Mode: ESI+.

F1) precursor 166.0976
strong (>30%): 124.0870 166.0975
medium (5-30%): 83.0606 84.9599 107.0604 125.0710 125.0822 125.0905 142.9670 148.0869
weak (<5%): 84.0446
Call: Ion C8H12N3O+, likely [M+H]+ of C8H11N3O; structure open. It comes off at 175 s.
Candidates for C8H11N3O [M+H]+, with the chance of each: N-(2,5-dimethylpyrimidin-4-yl)acetamide, CC(=O)Nc1nc(C)ncc1C (in silico), p=9% | CC(=O)Nc1cnc(C)nc1C (in silico), p=4% | CC(=O)Nc1nc(C)cnc1C (in silico), p=4% | other, p=83%
Peak assignments: 83.0606: C4H7N2+ loss of C4H5NO | 107.0604: C6H7N2+ loss of C2H5NO | 124.0870: C6H10N3+ loss of C2H2O | 125.0710: C6H9N2O+ loss of C2H3N | 148.0869: C8H10N3+ loss of H2O | 166.0975: C8H12N3O+ (precursor)

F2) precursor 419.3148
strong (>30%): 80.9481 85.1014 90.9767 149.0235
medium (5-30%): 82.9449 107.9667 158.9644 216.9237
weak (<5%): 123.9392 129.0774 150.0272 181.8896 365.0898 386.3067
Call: Not annotated. It comes off at 175 s.

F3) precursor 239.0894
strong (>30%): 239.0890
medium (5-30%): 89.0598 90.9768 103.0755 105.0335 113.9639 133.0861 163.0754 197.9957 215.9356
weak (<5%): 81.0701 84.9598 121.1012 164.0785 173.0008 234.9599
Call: Ion formula C10H16NaO5+; adduct and structure open. Another ion of the same compound would help confirm this. It comes off at 187 s.
Peak assignments: 81.0701: C6H9+ | 89.0598: C4H9O2+ | 103.0755: C5H11O2+ | 105.0335: C7H5O+ | 121.1012: C9H13+ | 133.0861: C6H13O3+ | 163.0754: C10H11O2+ loss of H5NaO3 | 239.0890: C10H16NaO5+ (precursor)

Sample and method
Instrument: Q Exactive
Run type: blank
Project: ONR RatStudy
Keywords: Sleep Deprivation
MassIVE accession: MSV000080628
